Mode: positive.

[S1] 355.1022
top (60-100%): 163.039 [C9H7O3+ (C7H12O6 lost)] | mid (5-25%): 135.044 [C8H7O2+] 145.028 [C9H5O2+] 164.042 177.055 | low (0-5%): 117.032 195.061
Which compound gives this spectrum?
Neutral formula C16H18O9 ([M+H]+); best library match Chlorogenic Acid, SMILES C(=Cc1ccc(O)c(O)c1)C(=O)OC1CC(O)(C(=O)O)CC(O)C1O. Alternative with the same formula: Cryptochlorogenic acid (O=C(C=Cc1ccc(O)c(O)c1)OC1C(O)CC(O)(C(=O)O)CC1O). Compound class: Organic oxygen compounds > Organooxygen compounds. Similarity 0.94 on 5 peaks. It comes off at 1.9 min.

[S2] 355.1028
top (60-100%): 163.039 [C9H7O3+ (C7H12O6 lost)] | mid (5-25%): 135.044 [C8H7O2+] 145.029 [C9H5O2+] 164.042 | low (0-5%): 117.033 [C8H5O+]
What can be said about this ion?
Putatively Chlorogenic Acid (C16H18O9, [M+H]+): O=C(C=Cc1ccc(O)c(O)c1)OC1CC(O)(C(=O)O)CC(O)C1O Could also be Cryptochlorogenic acid (O=C(C=Cc1ccc(O)c(O)c1)OC1C(O)CC(O)(C(=O)O)CC1O). (Organic oxygen compounds > Organooxygen compounds). It comes off at 2.1 min.

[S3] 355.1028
top (60-100%): 163.039 [C9H7O3+ (C7H12O6 lost)] | mid (5-25%): 135.044 [C8H7O2+] 145.029 [C9H5O2+] 164.041 | low (0-5%): 117.033 [C8H5O+]
What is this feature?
[M+H]+ of Chlorogenic Acid (C16H18O9); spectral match. O=C(C=Cc1ccc(O)c(O)c1)OC1CC(O)(C(=O)O)CC(O)C1O Alternative with the same formula: Cryptochlorogenic acid (O=C(C=Cc1ccc(O)c(O)c1)OC1C(O)CC(O)(C(=O)O)CC1O). Compound class: Organic oxygen compounds / Organooxygen compounds. It comes off at 2.2 min.

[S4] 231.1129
top (60-100%): 158.097 [C11H12N+ (C2H3NO2 lost)] | high (25-60%): 143.073 [C10H9N+•] 168.081 [C12H10N+ (CH5NO2 lost)] | mid (5-25%): 130.064 [C9H8N+ indolylmethyl (quinolinium)] 144.079 146.061 [C9H8NO+ (C4H7NO lost)] 154.065 [C11H8N+ (C2H7NO2 lost)] 156.081 [C11H10N+ (C2H5NO2 lost)] 157.088 159.099
What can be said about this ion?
Tetrahydroharman-3-carboxylic acid, C13H14N2O2, [M+H]+, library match (level 2). SMILES CC1NC(C(=O)O)Cc2c1[nH]c1ccccc21. (Alkaloids and derivatives / Harmala alkaloids). It comes off at 2.5 min.

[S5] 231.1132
top (60-100%): 158.096 [C11H12N+ (C2H3NO2 lost)] | high (25-60%): 143.073 [C10H9N+•] 168.081 [C12H10N+ (CH5NO2 lost)] | mid (5-25%): 130.066 [C9H8N+ indolylmethyl (quinolinium)] 144.080 146.060 [C9H8NO+ (C4H7NO lost)] 154.065 [C11H8N+ (C2H7NO2 lost)] 156.081 [C11H10N+ (C2H5NO2 lost)] 157.088 [C11H11N+•] 159.101
Annotation?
Tetrahydroharman-3-carboxylic acid, C13H14N2O2, [M+H]+, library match (level 2). SMILES CC1NC(C(=O)O)Cc2c1[nH]c1ccccc21. Class: Alkaloids and derivatives / Harmala alkaloids. It comes off at 2.5 min.

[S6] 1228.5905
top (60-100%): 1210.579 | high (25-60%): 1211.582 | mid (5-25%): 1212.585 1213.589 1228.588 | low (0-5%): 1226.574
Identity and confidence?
No annotation. It comes off at 3.6 min.

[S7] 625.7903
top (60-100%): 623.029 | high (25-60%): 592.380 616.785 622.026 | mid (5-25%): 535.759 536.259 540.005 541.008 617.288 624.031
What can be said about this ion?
No annotation. It comes off at 3.6 min.

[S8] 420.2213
top (60-100%): 116.070 [C5H10NO2+] 258.170 [C13H24NO4+ (C6H10O5 lost)] | high (25-60%): 240.158 | mid (5-25%): 70.067 97.100 [C7H13+] 117.074 212.164 [C12H22NO2+] 241.162 259.173 | low (0-5%): 125.096 [C8H13O+]
What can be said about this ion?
C19H34NO9+; most likely C19H33NO9 as [M+H]+. No structure assigned. Likely class: Fatty Acyls. Estimated probability 0.91. It comes off at 3.7 min.

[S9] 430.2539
top (60-100%): 250.191 [C14H24N3O+ (C6H12O6 lost)] 268.202 [C14H26N3O2+ (C6H10O5 lost)] | high (25-60%): 142.096 267.119 [C9H19N2O7+ (C11H17N lost)] 273.074 | mid (5-25%): 124.086 [C6H10N3+] 125.071 [C6H9N2O+] 147.044 [C9H7O2+] 153.018 [C7H5O4+] 251.193
Best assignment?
C20H36N3O7+; most likely C20H35N3O7 as [M+H]+. No structure assigned. Likely class: Fatty Acyls. Estimated probability 0.94. It comes off at 3.7 min.
Candidates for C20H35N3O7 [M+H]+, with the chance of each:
22% CCCCCCCC(=O)NC(COC1OC(CO)C(O)C(O)C1O)Cc1cnc[nH]1 (in silico)
78% other

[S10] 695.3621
top (60-100%): 695.362 [C37H51N4O9+ precursor] | high (25-60%): 222.112 [C12H16NO3+] 693.345 | mid (5-25%): 163.036 220.097 [C12H14NO3+] 223.117 293.189 [C19H23N3+•] 457.232 531.320 592.385
Which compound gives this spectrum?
C37H51N4O9+; most likely C37H50N4O9 as [M+H]+. No structure assigned. Estimated probability 0.90. It comes off at 3.7 min.
Candidates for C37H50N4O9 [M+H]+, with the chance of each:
18% O=C(CCc1ccc(O)c(O)c1)NCCCNCCCCN(CCCNC(=O)CCc1ccc(O)c(O)c1)C(=O)CCc1ccc(O)c(O)c1 (in silico)
17% NCCCN(CCCCN(CCCNC(=O)CCc1ccc(O)c(O)c1)C(=O)CCc1ccc(O)c(O)c1)C(=O)CCc1ccc(O)c(O)c1
5% NCCCNCCCCNCCC(C(=O)CCc1ccc(O)c(O)c1)N(C(=O)CCc1ccc(O)c(O)c1)C(=O)CCc1ccc(O)c(O)c1
60% other

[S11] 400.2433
top (60-100%): 238.191 [C13H24N3O+ (C6H10O5 lost)] | mid (5-25%): 95.060 [C5H7N2+] 112.087 [C5H10N3+] 220.180 239.194 | low (0-5%): 70.065 110.071 [C5H8N3+] 120.080 136.073 400.243 [C19H34N3O6+ precursor]
Which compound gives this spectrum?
C19H34N3O6+; most likely C19H33N3O6 as [M+H]+. No structure assigned. Estimated probability 0.93. It comes off at 3.8 min.
Candidates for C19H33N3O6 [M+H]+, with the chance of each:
18% CCCCCCCC(=O)NCCc1cncn1C1OC(CO)C(O)C(O)C1O (in silico)
82% other

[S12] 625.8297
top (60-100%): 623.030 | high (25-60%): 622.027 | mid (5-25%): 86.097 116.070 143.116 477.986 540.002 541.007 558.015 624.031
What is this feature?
No annotation. It comes off at 4.2 min.

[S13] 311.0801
top (60-100%): 156.076 [C6H10N3O2+ (C6H5NO2S lost)] | high (25-60%): 108.044 [C6H6NO+] 156.011 [C6H6NO2S+ (C6H9N3O2 lost)] | mid (5-25%): 92.050 [C6H6N+] 154.060 155.068 173.058 218.024 [C6H8N3O4S+ (C6H7N lost)] 245.102 311.081 [C12H15N4O4S+ precursor]
Identity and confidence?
Composition C12H15N4O4S+; not identified further. Likely class: Benzene and substituted derivatives. Estimated probability 1.00. It comes off at 4.3 min.

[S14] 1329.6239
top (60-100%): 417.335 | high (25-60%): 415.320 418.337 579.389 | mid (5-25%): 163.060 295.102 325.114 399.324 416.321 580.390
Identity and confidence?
No annotation. It comes off at 4.5 min.

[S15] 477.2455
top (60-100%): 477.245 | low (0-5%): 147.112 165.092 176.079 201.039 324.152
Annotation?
No confident match or formula. It comes off at 4.7 min.

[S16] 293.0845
top (60-100%): 156.996 [C6H5O3S+ (C9H12O lost)] | high (25-60%): 251.038 [C12H11O4S+ (C3H6 lost)] | mid (5-25%): 109.029 [C6H5O2+ (C9H12O2S lost)] 121.040 293.083 [C15H17O4S+ precursor] | low (0-5%): 111.045 157.999 158.992 252.039
Identity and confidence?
[M+H]+ of C15H16O4S: 4-((4-Isopropoxyphenyl)sulfonyl)phenol, CC(C)Oc1ccc(S(=O)(=O)c2ccc(O)cc2)cc1. Likely class: Benzene and substituted derivatives. Estimated probability 0.91. It comes off at 5.7 min.
Candidates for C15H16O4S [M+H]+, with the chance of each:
91% 4-((4-Isopropoxyphenyl)sulfonyl)phenol, CC(C)Oc1ccc(S(=O)(=O)c2ccc(O)cc2)cc1
9% other

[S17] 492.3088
top (60-100%): 184.073 [C5H15NO4P+] | mid (5-25%): 104.108 [C5H14NO+] 125.001 [C2H6O4P+] 185.078 437.191 474.299 [C24H45NO6P+ (H2O lost)] 492.311 [C24H47NO7P+ precursor] | low (0-5%): 86.096 [C5H12N+] 309.241
Annotation?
Level 3: LPC 16:2 | C24H46NO7P | [M+H]+. The chain is known only by its carbons and double bonds. It comes off at 6.3 min.

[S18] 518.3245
top (60-100%): 184.073 [C5H15NO4P+] | mid (5-25%): 86.097 [C5H12N+] 104.107 [C5H14NO+] 125.000 [C2H6O4P+] 185.077 518.324 [C26H49NO7P+ precursor] | low (0-5%): 258.111 335.258 337.274 500.313
Which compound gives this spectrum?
LPC 18:3, C26H48NO7P, [M+H]+; lysophosphatidylcholine by its class-specific fragments. It comes off at 6.5 min.

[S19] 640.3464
top (60-100%): 337.274 [C21H37O3+] | high (25-60%): 188.092 [C8H14NO4+] 556.305 [C28H47NO8P+ (CH8O4 lost)] | mid (5-25%): 122.060 [C7H8NO+] 140.071 [C7H10NO2+] 152.071 [C8H10NO2+] 294.075 [C10H17NO7P+] 338.277 538.294 [C28H45NO7P+ (CH10O5 lost)] 557.307
Annotation?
C29H55NO12P+; most likely C29H54NO12P as [M+H]+. No structure assigned. Likely class: Glycerophospholipids. Estimated probability 0.98. It comes off at 6.6 min.
Candidates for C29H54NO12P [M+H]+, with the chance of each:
44% CCCCCC=CCC=CCCCCCCCC(=O)OCC(O)COP(=O)(O)OCCNCC1(O)OCC(O)C(O)C1O
27% CCCCCC=CCC=CCCCCCCCC(=O)OC(CO)COP(=O)(O)OCCNCC1(O)OCC(O)C(O)C1O
6% Hexosyl LPE 18:2, CCCCCC=CCC=CCCCCCCCC(=O)OC(CO)COP(=O)(O)OCCNC1OC(CO)C(O)C(O)C1O
23% other

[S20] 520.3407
top (60-100%): 184.074 [C5H15NO4P+] | mid (5-25%): 104.108 [C5H14NO+] 125.000 [C2H6O4P+] 185.077 520.341 [C26H51NO7P+ precursor] | low (0-5%): 86.097 [C5H12N+] 258.111 337.274 502.330 [C26H49NO6P+ (H2O lost)]
What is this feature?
Lipid: LPC 18:2 (C26H50NO7P, [M+H]+). Double-bond position and branching are not determined. It comes off at 6.8 min.

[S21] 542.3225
top (60-100%): 483.249 [C23H41NaO7P+ (C3H9N lost)] | high (25-60%): 484.252 | mid (5-25%): 104.107 [C5H14NO+] 146.982 [C2H5NaO4P+] 337.274 [C21H37O3+] 542.322 | low (0-5%): 86.097 338.278 439.222 485.256
Annotation?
C26H50NNaO7P+; most likely C26H50NO7P as [M+Na]+. No structure assigned. Likely class: Glycerophospholipids. Estimated probability 0.99. It comes off at 6.8 min.

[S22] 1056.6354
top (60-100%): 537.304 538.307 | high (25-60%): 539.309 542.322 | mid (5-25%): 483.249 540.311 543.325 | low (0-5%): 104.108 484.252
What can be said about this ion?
No confident match or formula. It comes off at 6.9 min.

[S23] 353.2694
top (60-100%): 261.222 [C18H29O+ (C3H8O3 lost)] | high (25-60%): 93.070 [C7H9+] 95.086 [C7H11+] 107.085 [C8H11+] 109.101 [C8H13+] 121.101 [C9H13+] 131.085 [C10H11+] 135.117 [C10H15+] 149.132 [C11H17+] 173.133 [C13H17+ (C8H20O4 lost)]
What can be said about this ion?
Lipid MG 18:3 (C21H36O4, [M+H]+); chains and positions are not fixed. Estimated probability 0.92. It comes off at 6.9 min.

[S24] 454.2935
top (60-100%): 313.274 [C19H37O3+ (C2H8NO4P lost)] | mid (5-25%): 282.279 [C18H36NO+ (C3H9O6P lost)] 314.277 | low (0-5%): 155.010 239.238 283.284 315.279
Which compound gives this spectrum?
Fragments are those of a lysophosphatidylethanolamine. Mass fits LPE 16:0, C21H44NO7P, as [M+H]+. The spectrum gives chain length, not branching or attachment site. It comes off at 6.9 min.

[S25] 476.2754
top (60-100%): 433.232 [C19H39NaO7P+ (C2H5N lost)] | high (25-60%): 313.275 [C19H37O3+ (C2H7NNaO4P lost)] 434.237 | mid (5-25%): 120.967 195.002 [C3H9NaO6P+] 314.273 415.224 | low (0-5%): 353.267 [C19H38NaO4+ (C2H6NO3P lost)] 416.224 476.277 [C21H44NNaO7P+ precursor]
Best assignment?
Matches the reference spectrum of LPE 16:0: C21H44NO7P, ion [M+Na]+. Belongs to lysophosphatidylethanolamine. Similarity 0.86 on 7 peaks. It comes off at 7.0 min.

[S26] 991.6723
top (60-100%): 496.341 | high (25-60%): 497.343 | mid (5-25%): 104.107 [C5H14NO+] 184.074 [C5H15NO4P+] 991.672 [C48H101N2O14P2+ precursor] | low (0-5%): 478.330 498.345
Best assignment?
Composition C48H101N2O14P2+; not identified further. Likely class: Glycerophospholipids. Estimated probability 0.98. It comes off at 7.0 min.

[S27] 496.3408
top (60-100%): 184.074 [C5H15NO4P+] | mid (5-25%): 104.107 [C5H14NO+] 125.000 [C2H6O4P+] 185.077 496.341 [C24H51NO7P+ precursor] | low (0-5%): 86.097 [C5H12N+] 258.111 313.274 [C19H37O3+ (C5H14NO4P lost)] 478.331 [C24H49NO6P+ (H2O lost)]
Annotation?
Fragments are those of a lysophosphatidylcholine. Mass fits LPC 16:0, C24H50NO7P, as [M+H]+. The spectrum gives chain length, not branching or attachment site. It comes off at 7.1 min.

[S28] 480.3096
top (60-100%): 339.291 [C21H39O3+ (C2H8NO4P lost)] | high (25-60%): 340.293 461.206 | mid (5-25%): 124.939 173.021 [C3H10O6P+] 308.296 [C20H38NO+ (C3H9O6P lost)] | low (0-5%): 97.100 98.987 155.009 309.300
Annotation?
LPE 18:1, C23H46NO7P, [M+H]+; lysophosphatidylethanolamine by its class-specific fragments. It comes off at 7.1 min.

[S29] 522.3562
top (60-100%): 184.074 [C5H15NO4P+] | mid (5-25%): 104.107 [C5H14NO+] 125.000 [C2H6O4P+] 185.076 522.356 [C26H53NO7P+ precursor] | low (0-5%): 86.097 258.110 339.289 504.345 [C26H51NO6P+ (H2O lost)]
What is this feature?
Lipid: LPC 18:1 (C26H52NO7P, [M+H]+). It comes off at 7.2 min.

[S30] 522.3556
top (60-100%): 184.074 [C5H15NO4P+] | mid (5-25%): 104.108 [C5H14NO+] 124.998 185.078 341.304 [C21H41O3+ (C5H12NO4P lost)] 520.337 522.359 [C26H53NO7P+ precursor]
What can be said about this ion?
Lipid: LPC 18:1 (C26H52NO7P, [M+H]+). The chain is known only by its carbons and double bonds. It comes off at 7.3 min.

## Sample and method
Source given for the study: food metagenome
Instrument: maXis
Method: C18 reversed-phase UHPLC, maXis Impact, positive mode
Extract: ethanol
Material: tomato
Data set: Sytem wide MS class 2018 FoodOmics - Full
